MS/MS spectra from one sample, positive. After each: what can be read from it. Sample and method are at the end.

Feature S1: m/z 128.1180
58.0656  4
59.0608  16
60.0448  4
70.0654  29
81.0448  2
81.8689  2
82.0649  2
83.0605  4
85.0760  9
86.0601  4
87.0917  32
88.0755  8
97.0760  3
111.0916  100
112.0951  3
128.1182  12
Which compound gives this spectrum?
Ion formula C6H14N3+; adduct and structure open. Eluted at 10.6 min.

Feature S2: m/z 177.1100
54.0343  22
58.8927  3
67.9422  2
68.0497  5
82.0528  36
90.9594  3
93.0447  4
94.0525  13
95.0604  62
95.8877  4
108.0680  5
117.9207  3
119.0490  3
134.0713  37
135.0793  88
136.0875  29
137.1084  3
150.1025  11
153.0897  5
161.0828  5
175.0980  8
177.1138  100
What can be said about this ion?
Ion formula C9H13N4+; adduct and structure open. Eluted at 11.7 min.

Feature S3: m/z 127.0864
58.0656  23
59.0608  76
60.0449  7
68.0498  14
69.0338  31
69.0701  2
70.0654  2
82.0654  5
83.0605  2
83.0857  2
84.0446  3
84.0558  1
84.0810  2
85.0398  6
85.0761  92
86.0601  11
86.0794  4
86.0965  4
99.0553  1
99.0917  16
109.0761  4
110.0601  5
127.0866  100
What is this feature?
C6H11N2O+; most likely C6H10N2O as [M+H]+. No structure assigned. Eluted at 11.7 min.
Structure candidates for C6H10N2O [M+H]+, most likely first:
0.13 2,4-dimethyl-4,5-dihydro-1H-pyrimidin-6-one, CC1=NC(C)CC(=O)N1
0.06 2-methyl-1,4,5,6-tetrahydro-1,3-diazepin-7-one, CC1=NCCCC(=O)N1
0.81 something else

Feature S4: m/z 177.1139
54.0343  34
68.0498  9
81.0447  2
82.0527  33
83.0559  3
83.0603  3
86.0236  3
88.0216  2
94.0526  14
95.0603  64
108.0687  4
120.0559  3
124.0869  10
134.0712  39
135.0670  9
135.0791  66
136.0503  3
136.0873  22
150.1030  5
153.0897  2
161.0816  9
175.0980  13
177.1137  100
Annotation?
Ion formula C9H13N4+; adduct and structure open. Eluted at 10.5 min.

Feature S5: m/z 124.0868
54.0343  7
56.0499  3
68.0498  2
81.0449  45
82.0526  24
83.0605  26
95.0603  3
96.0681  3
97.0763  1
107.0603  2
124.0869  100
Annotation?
Ion formula C6H10N3+; adduct and structure open. Eluted at 10.6 min.

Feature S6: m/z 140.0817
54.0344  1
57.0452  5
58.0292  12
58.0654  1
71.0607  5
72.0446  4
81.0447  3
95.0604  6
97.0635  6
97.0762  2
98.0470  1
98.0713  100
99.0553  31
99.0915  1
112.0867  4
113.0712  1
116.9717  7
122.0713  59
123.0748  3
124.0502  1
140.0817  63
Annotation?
Ion formula C6H10N3O+; adduct and structure open. Class: Organonitrogen compounds. Eluted at 10.8 min.

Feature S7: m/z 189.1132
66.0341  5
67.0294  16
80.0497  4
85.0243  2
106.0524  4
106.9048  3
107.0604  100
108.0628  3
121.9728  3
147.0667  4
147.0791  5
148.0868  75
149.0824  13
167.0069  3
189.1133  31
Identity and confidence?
Ion formula C10H13N4+; adduct and structure open. Eluted at 10.8 min.

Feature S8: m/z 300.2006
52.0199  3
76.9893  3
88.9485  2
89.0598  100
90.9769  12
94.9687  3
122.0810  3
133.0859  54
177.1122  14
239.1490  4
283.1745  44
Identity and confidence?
[M+NH4]+ of C12H26O7: Hexaethylene glycol, OCCOCCOCCOCCOCCOCCO, or an isomer much like it. Eluted at 11.7 min.
Structure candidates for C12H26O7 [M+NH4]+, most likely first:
0.47 Hexaethylene glycol, OCCOCCOCCOCCOCCOCCO
0.53 something else

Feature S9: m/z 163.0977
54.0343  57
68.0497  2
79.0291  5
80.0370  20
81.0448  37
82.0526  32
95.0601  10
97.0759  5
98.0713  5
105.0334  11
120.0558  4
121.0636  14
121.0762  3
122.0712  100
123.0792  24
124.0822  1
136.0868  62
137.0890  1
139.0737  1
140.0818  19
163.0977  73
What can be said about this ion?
Ion formula C8H11N4+; adduct and structure open. Eluted at 10.9 min.

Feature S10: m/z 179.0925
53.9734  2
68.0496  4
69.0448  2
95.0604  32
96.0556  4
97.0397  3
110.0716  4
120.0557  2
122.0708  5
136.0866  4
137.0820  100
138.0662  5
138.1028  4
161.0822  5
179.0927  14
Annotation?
C8H11N4O+; most likely C8H10N4O as [M+H]+. No structure assigned. Eluted at 11.0 min.

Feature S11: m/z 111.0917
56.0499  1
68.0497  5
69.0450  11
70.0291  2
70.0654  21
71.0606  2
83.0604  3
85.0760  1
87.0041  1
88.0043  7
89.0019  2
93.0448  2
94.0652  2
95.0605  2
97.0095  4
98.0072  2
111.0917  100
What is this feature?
Ion formula C6H11N2+; adduct and structure open. Eluted at 11.7 min.

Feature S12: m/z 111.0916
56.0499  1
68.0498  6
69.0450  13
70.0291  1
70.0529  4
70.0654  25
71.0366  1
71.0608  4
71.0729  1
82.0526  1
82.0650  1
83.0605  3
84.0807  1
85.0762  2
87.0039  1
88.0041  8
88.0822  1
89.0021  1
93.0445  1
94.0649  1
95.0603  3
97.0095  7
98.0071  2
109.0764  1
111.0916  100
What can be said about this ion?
Ion formula C6H11N2+; adduct and structure open. Eluted at 10.8 min.

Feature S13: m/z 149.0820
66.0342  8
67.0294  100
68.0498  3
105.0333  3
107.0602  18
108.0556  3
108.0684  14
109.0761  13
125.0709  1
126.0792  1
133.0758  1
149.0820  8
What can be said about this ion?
C7H9N4+; most likely C7H8N4 as [M+H]+. No structure assigned. Eluted at 10.6 min.
Structure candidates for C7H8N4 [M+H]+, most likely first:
0.39 (2,6-dimethylpyrimidin-4-yl)cyanamide, Cc1cc(NC#N)nc(C)n1
0.28 (4,6-Dimethylpyrimidin-2-yl)cyanamide, Cc1cc(C)nc(NC#N)n1
0.06 5,7-dimethyl-[1,2,4]triazolo[1,5-a]pyrimidine, Cc1cc(C)n2ncnc2n1
0.27 something else

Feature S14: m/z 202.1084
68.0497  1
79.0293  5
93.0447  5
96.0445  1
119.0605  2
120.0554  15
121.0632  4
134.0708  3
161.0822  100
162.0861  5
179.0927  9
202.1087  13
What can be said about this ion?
Ion formula C10H12N5+; adduct and structure open. Eluted at 10.4 min.

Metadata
MS platform: Q Exactive
Method: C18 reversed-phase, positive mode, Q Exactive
Run type: blank
Dataset: SEED - - part 1 Jan 2018
